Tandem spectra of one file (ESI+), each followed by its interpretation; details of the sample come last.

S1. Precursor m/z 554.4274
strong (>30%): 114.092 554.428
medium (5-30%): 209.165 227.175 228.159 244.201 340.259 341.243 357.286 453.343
C29H56N5O5+; most likely C29H55N5O5 as [M+H]+. No structure assigned. Confidence 0.98. RT = 331 s.
Peak assignments: 114.092 C6H12NO+; 209.165 C12H21N2O+; 228.159 C12H22NO3+; 453.343 C24H45N4O4+; 554.428 C29H56N5O5+ precursor

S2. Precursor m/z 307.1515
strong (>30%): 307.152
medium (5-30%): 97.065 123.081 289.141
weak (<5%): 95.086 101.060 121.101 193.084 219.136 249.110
C15H24NaO5+; most likely C15H24O5 as [M+Na]+. No structure assigned. Confidence 1.00. RT = 317 s.
Candidates for C15H24O5 [M+Na]+, with the chance of each: Dihydroartemisinin, CC1CCC2C(C)C(O)OC3OC4(C)CCC1C32OO4, p=0.16; CC(C=O)C1CCC(C)C2CCC(C)(O)OOC12C=O, p=0.13; CC1C(O)OC2OC3(C)CCC4(C)CCCC1C24OO3, p=0.03; something else, p=0.68
Peak assignments: 95.086 C7H11+; 97.065 C6H9O+; 101.060 C5H9O2+; 193.084 C9H14NaO3+; 219.136 C12H20NaO2+ (C3H4O3 lost); 249.110 C12H18NaO4+ (C3H6O lost); 289.141 C15H22NaO4+ (H2O lost); 307.152 C15H24NaO5+ precursor

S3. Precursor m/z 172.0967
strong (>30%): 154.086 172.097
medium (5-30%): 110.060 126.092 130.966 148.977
C8H14NO3+; most likely C8H13NO3 as [M+H]+. No structure assigned. Confidence 0.86. RT = 346 s.
Peak assignments: 110.060 C6H8NO+ (C2H6O2 lost); 126.092 C7H12NO+ (CH2O2 lost); 154.086 C8H12NO2+ (H2O lost); 172.097 C8H14NO3+ precursor

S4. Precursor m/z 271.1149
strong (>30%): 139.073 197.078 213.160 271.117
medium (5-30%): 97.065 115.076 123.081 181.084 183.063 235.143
Ion formula C11H20NaO6+; adduct and structure open. This ion alone may not settle the call. Confidence 0.91. RT = 258 s.
Peak assignments: 97.065 C6H9O+; 115.076 C6H11O2+; 139.073 C6H12NaO2+; 181.084 C8H14NaO3+ (C3H6O3 lost); 183.063 C7H12NaO4+ (C4H8O2 lost); 197.078 C8H14NaO4+ (C3H6O2 lost); 271.117 C11H20NaO6+ precursor

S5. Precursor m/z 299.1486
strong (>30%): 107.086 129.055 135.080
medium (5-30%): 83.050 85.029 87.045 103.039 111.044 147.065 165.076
C15H23O6+; most likely C15H22O6 as [M+H]+. No structure assigned. Confidence 0.98. RT = 299 s.
Candidates for C15H22O6 [M+H]+, with the chance of each: Cc1ccc(C2OCC(O)C(C(O)C(O)CO)O2)cc1C, p=0.17; Cc1ccc(C2OC(CO)C(O)C(C(O)CO)O2)cc1C, p=0.08; Cc1ccc(C2OCC(O)C(C(O)C(O)CO)O2)c(C)c1, p=0.06; something else, p=0.69
Peak assignments: 83.050 C5H7O+; 85.029 C4H5O2+; 87.045 C4H7O2+; 103.039 C4H7O3+; 107.086 C8H11+; 111.044 C6H7O2+; 129.055 C6H9O3+; 135.080 C9H11O+; 147.065 C6H11O4+; 165.076 C6H13O5+

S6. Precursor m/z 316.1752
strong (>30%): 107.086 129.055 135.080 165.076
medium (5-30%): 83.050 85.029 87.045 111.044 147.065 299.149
C15H26NO6+; most likely C15H22O6 as [M+NH4]+. No structure assigned. Confidence 0.98. RT = 297 s.
Peak assignments: 83.050 C5H7O+; 85.029 C4H5O2+; 87.045 C4H7O2+; 107.086 C8H11+; 111.044 C6H7O2+; 129.055 C6H9O3+; 135.080 C9H11O+; 147.065 C6H11O4+; 165.076 C6H13O5+; 299.149 C15H23O6+ (NH3 lost)

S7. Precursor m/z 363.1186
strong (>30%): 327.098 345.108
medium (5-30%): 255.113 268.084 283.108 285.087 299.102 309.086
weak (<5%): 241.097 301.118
C17H19N2O7+; most likely C17H18N2O7 as [M+H]+. No structure assigned. Confidence 0.83. RT = 251 s.
Peak assignments: 241.097 C14H13N2O2+; 255.113 C15H15N2O2+; 283.108 C16H15N2O3+ (CH4O4 lost); 285.087 C15H13N2O4+ (C2H6O3 lost); 301.118 C16H17N2O4+ (CH2O3 lost); 327.098 C17H15N2O5+ (2 H2O lost); 345.108 C17H17N2O6+ (H2O lost)

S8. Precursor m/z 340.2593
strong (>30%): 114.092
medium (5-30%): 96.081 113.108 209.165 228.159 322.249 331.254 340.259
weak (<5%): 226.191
C18H34N3O3+; most likely C18H33N3O3 as [M+H]+. No structure assigned. Confidence 0.87. RT = 309 s.
Candidates for C18H33N3O3 [M+H]+, with the chance of each: O=C1CCCCCNC(=O)CCCCCNC(=O)CCCCCN1, p=0.25; something else, p=0.75
Peak assignments: 96.081 C6H10N+; 113.108 C6H13N2+; 114.092 C6H12NO+; 209.165 C12H21N2O+; 226.191 C12H24N3O+; 228.159 C12H22NO3+; 340.259 C18H34N3O3+ precursor

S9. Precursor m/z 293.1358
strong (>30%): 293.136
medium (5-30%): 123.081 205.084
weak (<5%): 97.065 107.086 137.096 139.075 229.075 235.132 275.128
C14H22NaO5+; most likely C14H22O5 as [M+Na]+. No structure assigned. Confidence 0.96. RT = 320 s.
Peak assignments: 97.065 C6H9O+; 107.086 C8H11+; 139.075 C8H11O2+; 205.084 C10H14NaO3+ (C4H8O2 lost); 235.132 C12H20NaO3+ (C2H2O2 lost); 293.136 C14H22NaO5+ precursor

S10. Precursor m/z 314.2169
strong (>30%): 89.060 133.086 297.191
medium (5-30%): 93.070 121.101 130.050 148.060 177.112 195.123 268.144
Ion formula C13H32NO7+; adduct and structure open. Class: Organooxygen compounds. Confidence 1.00. RT = 205 s.
Peak assignments: 89.060 C4H9O2+; 93.070 C7H9+; 133.086 C6H13O3+; 195.123 C8H19O5+

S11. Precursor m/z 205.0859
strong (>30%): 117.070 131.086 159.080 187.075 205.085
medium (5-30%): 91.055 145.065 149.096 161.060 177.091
Ion formula C12H13O3+; adduct and structure open. Confidence 1.00. RT = 213 s.
Peak assignments: 91.055 C7H7+; 117.070 C9H9+ (C3H4O3 lost); 131.086 C10H11+ (C2H2O3 lost); 145.065 C10H9O+ (C2H4O2 lost); 149.096 C10H13O+ (C2O2 lost); 159.080 C11H11O+ (CH2O2 lost); 161.060 C10H9O2+ (C2H4O lost); 177.091 C11H13O2+ (CO lost); 187.075 C12H11O2+ (H2O lost); 205.085 C12H13O3+ precursor

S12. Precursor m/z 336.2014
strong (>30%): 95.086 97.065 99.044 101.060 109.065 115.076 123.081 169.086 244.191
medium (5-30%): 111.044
Ion formula C15H30NO7+; adduct and structure open. Confidence 0.98. RT = 275 s.
Peak assignments: 95.086 C7H11+; 97.065 C6H9O+; 99.044 C5H7O2+; 101.060 C5H9O2+; 109.065 C7H9O+; 111.044 C6H7O2+; 115.076 C6H11O2+; 169.086 C9H13O3+; 244.191 C13H26NO3+ (C2H4O4 lost)

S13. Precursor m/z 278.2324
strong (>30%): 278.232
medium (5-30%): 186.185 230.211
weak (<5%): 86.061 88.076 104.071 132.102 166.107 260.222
C14H32NO4+; most likely C14H31NO4 as [M+H]+. No structure assigned. Class: Organonitrogen compounds. Confidence 0.91. RT = 352 s.
Candidates for C14H31NO4 [M+H]+, with the chance of each: CCCCCCCC[N+]([O-])(CCO)CCOCCO (in silico), p=0.18; 3-[2,3-dihydroxypropyl(octyl)amino]propane-1,2-diol, CCCCCCCCN(CC(O)CO)CC(O)CO, p=0.04; something else, p=0.78
Peak assignments: 86.061 C4H8NO+; 88.076 C4H10NO+; 104.071 C4H10NO2+; 132.102 C6H14NO2+; 166.107 C6H16NO4+; 186.185 C11H24NO+ (C3H8O3 lost); 230.211 C13H28NO2+ (CH4O2 lost); 260.222 C14H30NO3+ (H2O lost); 278.232 C14H32NO4+ precursor

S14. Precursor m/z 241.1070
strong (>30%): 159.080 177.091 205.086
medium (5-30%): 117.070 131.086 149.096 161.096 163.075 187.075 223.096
C12H17O5+; most likely C12H16O5 as [M+H]+. No structure assigned. Confidence 0.77. RT = 238 s.
Peak assignments: 117.070 C9H9+; 131.086 C10H11+; 149.096 C10H13O+ (C2H4O4 lost); 159.080 C11H11O+ (CH6O4 lost); 161.096 C11H13O+ (CH4O4 lost); 163.075 C10H11O2+ (C2H6O3 lost); 177.091 C11H13O2+ (CH2O2 + H2O lost); 187.075 C12H11O2+ (3 H2O lost); 205.086 C12H13O3+ (2 H2O lost); 223.096 C12H15O4+ (H2O lost)

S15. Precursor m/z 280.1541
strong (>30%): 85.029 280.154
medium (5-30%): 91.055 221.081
Ion formula C15H22NO4+; adduct and structure open. Class: Fatty Acyls. Confidence 1.00. RT = 222 s.
Peak assignments: 85.029 C4H5O2+; 91.055 C7H7+; 221.081 C12H13O4+ (C3H9N lost); 280.154 C15H22NO4+ precursor

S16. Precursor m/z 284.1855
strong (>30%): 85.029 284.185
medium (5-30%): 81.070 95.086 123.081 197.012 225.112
Lipid: CAR 8:2 (C15H25NO4, [M+H]+). RT = 303 s.
Peak assignments: 81.070 C6H9+; 85.029 C4H5O2+; 95.086 C7H11+; 225.112 C12H17O4+ (C3H9N lost); 284.185 C15H26NO4+ precursor

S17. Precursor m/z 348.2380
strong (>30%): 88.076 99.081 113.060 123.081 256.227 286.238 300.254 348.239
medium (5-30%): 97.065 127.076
Ion formula C17H34NO6+; adduct and structure open. Confidence 0.97. RT = 349 s.
Peak assignments: 97.065 C6H9O+; 99.081 C6H11O+; 113.060 C6H9O2+; 127.076 C7H11O2+; 256.227 C15H30NO2+ (C2H4O4 lost); 286.238 C16H32NO3+ (CH2O3 lost); 348.239 C17H34NO6+ precursor

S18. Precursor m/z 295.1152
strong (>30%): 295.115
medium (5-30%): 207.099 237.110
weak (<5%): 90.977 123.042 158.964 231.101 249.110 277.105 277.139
C13H20NaO6+; most likely C13H20O6 as [M+Na]+. No structure assigned. Confidence 0.97. RT = 249 s.
Peak assignments: 123.042 C5H8NaO2+; 207.099 C10H16NaO3+ (C3H4O3 lost); 237.110 C11H18NaO4+ (C2H2O2 lost); 249.110 C12H18NaO4+ (CH2O2 lost); 277.105 C13H18NaO5+ (H2O lost); 295.115 C13H20NaO6+ precursor

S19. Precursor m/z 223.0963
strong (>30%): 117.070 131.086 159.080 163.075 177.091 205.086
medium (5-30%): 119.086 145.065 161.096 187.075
Ion formula C12H15O4+; adduct and structure open. Confidence 1.00. RT = 231 s.
Peak assignments: 117.070 C9H9+; 119.086 C9H11+; 131.086 C10H11+ (C2H4O4 lost); 145.065 C10H9O+ (C2H6O3 lost); 159.080 C11H11O+ (CH2O2 + H2O lost); 161.096 C11H13O+ (CH2O3 lost); 163.075 C10H11O2+ (C2H4O2 lost); 177.091 C11H13O2+ (CH2O2 lost); 187.075 C12H11O2+ (2 H2O lost); 205.086 C12H13O3+ (H2O lost)

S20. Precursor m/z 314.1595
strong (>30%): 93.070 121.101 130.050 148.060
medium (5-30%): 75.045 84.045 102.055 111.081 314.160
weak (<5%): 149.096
[M+H]+ of C15H23NO6; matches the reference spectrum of CC(=CCNC(CCC(=O)O)C(=O)O)CCC=C(C)C(=O)O. RT = 220 s.
Peak assignments: 75.045 C3H7O2+; 84.045 C4H6NO+; 93.070 C7H9+; 102.055 C4H8NO2+; 111.081 C7H11O+; 130.050 C5H8NO3+; 148.060 C5H10NO4+ (*NC(CCC(=O)O)C(=O)O); 149.096 C10H13O+; 314.160 C15H24NO6+ precursor

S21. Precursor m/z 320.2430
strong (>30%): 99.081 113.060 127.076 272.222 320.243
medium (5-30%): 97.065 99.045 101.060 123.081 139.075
Ion formula C16H34NO5+; adduct and structure open. Confidence 0.95. RT = 349 s.
Peak assignments: 97.065 C6H9O+; 99.045 C5H7O2+; 99.081 C6H11O+; 101.060 C5H9O2+; 113.060 C6H9O2+; 127.076 C7H11O2+; 139.075 C8H11O2+; 272.222 C15H30NO3+ (CH4O2 lost); 320.243 C16H34NO5+ precursor

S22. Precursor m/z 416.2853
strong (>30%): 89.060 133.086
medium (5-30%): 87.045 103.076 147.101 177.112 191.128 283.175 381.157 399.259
C18H42NO9+; most likely C18H38O9 as [M+NH4]+. No structure assigned. Class: Organooxygen compounds. Confidence 0.95. RT = 266 s.
Candidates for C18H38O9 [M+NH4]+, with the chance of each: CC(O)COC(C)COCCOCCOCCOCCOCCOCCO (in silico), p=0.13; COCCOCCOCCOCCOCCOCCOCCOCCCO, p=0.05; COCCOCCOCCOCCOCCOCCOCCOCCOC, p=0.05; CC(CO)OCC(C)OCCOCCOCCOCCOCCOCCO (in silico), p=0.03; something else, p=0.74
Peak assignments: 87.045 C4H7O2+; 89.060 C4H9O2+; 103.076 C5H11O2+; 133.086 C6H13O3+; 147.101 C7H15O3+; 177.112 C8H17O4+; 191.128 C9H19O4+; 399.259 C18H39O9+ (NH3 lost)

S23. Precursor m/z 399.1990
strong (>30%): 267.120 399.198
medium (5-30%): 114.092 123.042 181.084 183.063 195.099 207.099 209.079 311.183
C18H32NaO8+; most likely C18H32O8 as [M+Na]+. No structure assigned. Confidence 0.97. RT = 318 s.
Peak assignments: 123.042 C5H8NaO2+; 181.084 C8H14NaO3+; 183.063 C7H12NaO4+; 195.099 C9H16NaO3+; 207.099 C10H16NaO3+; 209.079 C9H14NaO4+; 267.120 C12H20NaO5+; 399.198 C18H32NaO8+ precursor

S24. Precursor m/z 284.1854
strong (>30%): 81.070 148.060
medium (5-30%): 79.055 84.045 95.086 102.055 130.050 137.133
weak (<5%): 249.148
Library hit: N-geranyl-L-glutamic acid; C15H26NO4; [M]+; CC(C)=CCCC(C)=CC[NH2+]C(CCC(=O)O)C(=O)O. (Carboxylic acids and derivatives). RT = 337 s.
Peak assignments: 79.055 C6H7+; 81.070 C6H9+; 84.045 C4H6NO+; 95.086 C7H11+; 102.055 C4H8NO2+; 130.050 C5H8NO3+; 137.133 C10H17+ (*CC=C(C)CCC=C(C)C); 148.060 C5H10NO4+

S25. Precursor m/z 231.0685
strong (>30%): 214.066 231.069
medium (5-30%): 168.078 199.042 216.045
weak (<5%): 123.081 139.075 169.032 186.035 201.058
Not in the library, but it fragments like Tolmesoxide (COc1cc(C)c([S+](C)[O-])cc1OC) offset by +15.9949 = +O. Likely C10H14O4S, observed as [M+H]+. The formula is firmer than the structure. RT = 234 s.
Peak assignments: 139.075 C8H11O2+ (C2H4O2S lost); 168.078 C9H12O3+•; 199.042 C9H11O3S+ (CH4O lost); 214.066 C10H14O3S+•; 216.045 C9H12O4S+•; 231.069 C10H15O4S+ precursor

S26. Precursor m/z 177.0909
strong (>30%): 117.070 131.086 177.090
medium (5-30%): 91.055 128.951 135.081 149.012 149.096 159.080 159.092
Ion formula C11H13O2+; adduct and structure open. Confidence 1.00. RT = 212 s.
Peak assignments: 91.055 C7H7+ (C4H6O2 lost); 117.070 C9H9+ (C2H4O2 lost); 131.086 C10H11+ (CH2O2 lost); 135.081 C9H11O+ (C2H2O lost); 149.096 C10H13O+ (CO lost); 177.090 C11H13O2+ precursor

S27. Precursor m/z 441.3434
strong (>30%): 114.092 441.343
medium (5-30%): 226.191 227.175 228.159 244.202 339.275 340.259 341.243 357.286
Best ion formula, uncertain: C23H45N4O4+. Confidence 0.68. RT = 311 s.
Peak assignments: 114.092 C6H12NO+; 226.191 C12H24N3O+; 227.175 C12H23N2O2+; 228.159 C12H22NO3+; 244.202 C12H26N3O2+; 441.343 C23H45N4O4+ precursor

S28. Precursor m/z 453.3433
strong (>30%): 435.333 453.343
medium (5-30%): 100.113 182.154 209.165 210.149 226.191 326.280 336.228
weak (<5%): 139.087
Ion formula C24H45N4O4+; adduct and structure open. Confidence 1.00. RT = 278 s.
Peak assignments: 100.113 C6H14N+; 139.087 C7H11N2O+; 182.154 C11H20NO+; 209.165 C12H21N2O+; 210.149 C12H20NO2+; 226.191 C12H24N3O+; 435.333 C24H43N4O3+ (H2O lost); 453.343 C24H45N4O4+ precursor

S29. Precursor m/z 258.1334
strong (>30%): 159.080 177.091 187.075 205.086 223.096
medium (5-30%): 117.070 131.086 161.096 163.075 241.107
C12H20NO5+; most likely C12H16O5 as [M+NH4]+. No structure assigned. Confidence 0.99. RT = 228 s.
Peak assignments: 117.070 C9H9+; 131.086 C10H11+; 159.080 C11H11O+ (CH9NO4 lost); 161.096 C11H13O+ (CH7NO4 lost); 163.075 C10H11O2+ (C2H9NO3 lost); 177.091 C11H13O2+ (CH7NO3 lost); 187.075 C12H11O2+ (H9NO3 lost); 205.086 C12H13O3+ (2 H2O + NH3 lost); 223.096 C12H15O4+ (H2O + NH3 lost)

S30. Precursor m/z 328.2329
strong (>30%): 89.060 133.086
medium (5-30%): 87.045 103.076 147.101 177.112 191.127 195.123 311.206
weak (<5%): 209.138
C14H34NO7+; most likely C14H30O7 as [M+NH4]+. No structure assigned. Class: Organooxygen compounds. Confidence 1.00. RT = 237 s.
Candidates for C14H30O7 [M+NH4]+, with the chance of each: OCCCOCCOCCOCCOCCOCCCO, p=0.10; OCCCOCCCOCCOCCOCCOCCO (in silico), p=0.05; CC(O)COC(C)COCCOCCOCCOCCO (in silico), p=0.04; something else, p=0.81
Peak assignments: 87.045 C4H7O2+; 89.060 C4H9O2+; 103.076 C5H11O2+; 133.086 C6H13O3+; 147.101 C7H15O3+; 177.112 C8H17O4+; 195.123 C8H19O5+; 209.138 C9H21O5+; 311.206 C14H31O7+ (NH3 lost)

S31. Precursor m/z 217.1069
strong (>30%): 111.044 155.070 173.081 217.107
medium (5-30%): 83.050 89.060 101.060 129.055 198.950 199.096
Ion formula C10H17O5+; adduct and structure open. Confidence 0.99. RT = 267 s.
Peak assignments: 83.050 C5H7O+; 89.060 C4H9O2+; 101.060 C5H9O2+; 111.044 C6H7O2+; 129.055 C6H9O3+ (C4H8O2 lost); 155.070 C8H11O3+ (C2H6O2 lost); 173.081 C8H13O4+ (C2H4O lost); 199.096 C10H15O4+ (H2O lost); 217.107 C10H17O5+ precursor

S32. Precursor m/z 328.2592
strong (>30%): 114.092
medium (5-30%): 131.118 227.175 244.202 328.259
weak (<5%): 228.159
C17H34N3O3+; most likely C17H33N3O3 as [M+H]+. No structure assigned. Class: Fatty Acyls. Confidence 0.93. RT = 291 s.
Candidates for C17H33N3O3 [M+H]+, with the chance of each: CCCCC(=O)NCCCCCC(=O)NCCCCCC(N)=O (in silico), p=0.15; something else, p=0.85
Peak assignments: 114.092 C6H12NO+; 131.118 C6H15N2O+; 227.175 C12H23N2O2+; 228.159 C12H22NO3+; 244.202 C12H26N3O2+ (C5H8O lost); 328.259 C17H34N3O3+ precursor

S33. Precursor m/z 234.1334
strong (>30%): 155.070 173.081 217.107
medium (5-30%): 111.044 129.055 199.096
Ion formula C10H20NO5+; adduct and structure open. Confidence 1.00. RT = 273 s.
Peak assignments: 111.044 C6H7O2+; 129.055 C6H9O3+; 155.070 C8H11O3+ (C2H9NO2 lost); 173.081 C8H13O4+ (C2H7NO lost); 199.096 C10H15O4+ (H2O + NH3 lost); 217.107 C10H17O5+ (NH3 lost)

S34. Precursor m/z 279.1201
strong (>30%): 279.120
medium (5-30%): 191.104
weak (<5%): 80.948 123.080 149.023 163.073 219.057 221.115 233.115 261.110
Ion formula C13H20NaO5+; adduct and structure open. This ion alone may not settle the call. Confidence 0.95. RT = 302 s.
Peak assignments: 149.023 C8H5O3+; 163.073 C8H12NaO2+; 191.104 C10H16NaO2+ (C3H4O3 lost); 221.115 C11H18NaO3+ (C2H2O2 lost); 233.115 C12H18NaO3+ (CH2O2 lost); 261.110 C13H18NaO4+ (H2O lost); 279.120 C13H20NaO5+ precursor

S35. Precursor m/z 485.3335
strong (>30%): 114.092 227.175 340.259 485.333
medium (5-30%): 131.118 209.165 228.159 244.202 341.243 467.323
C24H45N4O6+; most likely C24H44N4O6 as [M+H]+. No structure assigned. Class: Carboxylic acids and derivatives. Confidence 0.92. RT = 255 s.
Peak assignments: 114.092 C6H12NO+; 131.118 C6H15N2O+; 209.165 C12H21N2O+; 227.175 C12H23N2O2+; 228.159 C12H22NO3+; 244.202 C12H26N3O2+; 340.259 C18H34N3O3+; 467.323 C24H43N4O5+ (H2O lost); 485.333 C24H45N4O6+ precursor

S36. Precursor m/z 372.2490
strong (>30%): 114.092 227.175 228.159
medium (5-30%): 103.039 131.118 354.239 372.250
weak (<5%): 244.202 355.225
Best ion formula, uncertain: C18H34N3O5+. Confidence 0.76. RT = 226 s.
Peak assignments: 103.039 C4H7O3+; 114.092 C6H12NO+; 131.118 C6H15N2O+; 227.175 C12H23N2O2+; 228.159 C12H22NO3+; 244.202 C12H26N3O2+; 355.225 C18H31N2O5+ (NH3 lost); 372.250 C18H34N3O5+ precursor

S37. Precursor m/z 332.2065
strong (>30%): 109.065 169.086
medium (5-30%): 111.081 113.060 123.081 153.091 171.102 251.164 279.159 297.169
Ion formula C16H30NO6+; adduct and structure open. Confidence 0.98. RT = 305 s.
Peak assignments: 109.065 C7H9O+; 111.081 C7H11O+; 113.060 C6H9O2+; 153.091 C9H13O2+; 169.086 C9H13O3+; 171.102 C9H15O3+; 251.164 C15H23O3+ (CH7NO3 lost)

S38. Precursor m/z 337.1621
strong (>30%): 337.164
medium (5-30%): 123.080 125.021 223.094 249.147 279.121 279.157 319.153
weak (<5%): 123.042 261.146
C16H26NaO6+; most likely C16H26O6 as [M+Na]+. No structure assigned. Confidence 0.92. RT = 334 s.
Peak assignments: 123.042 C5H8NaO2+; 125.021 C4H6NaO3+; 223.094 C10H16NaO4+; 249.147 C13H22NaO3+ (C3H4O3 lost); 261.146 C14H22NaO3+ (C2H4O3 lost); 279.121 C13H20NaO5+ (C3H6O lost); 279.157 C14H24NaO4+ (C2H2O2 lost); 319.153 C16H24NaO5+ (H2O lost); 337.164 C16H26NaO6+ precursor

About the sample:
Source given for the study: environmental samples
Instrument: Q Exactive
Run details: method: positive mode
Title: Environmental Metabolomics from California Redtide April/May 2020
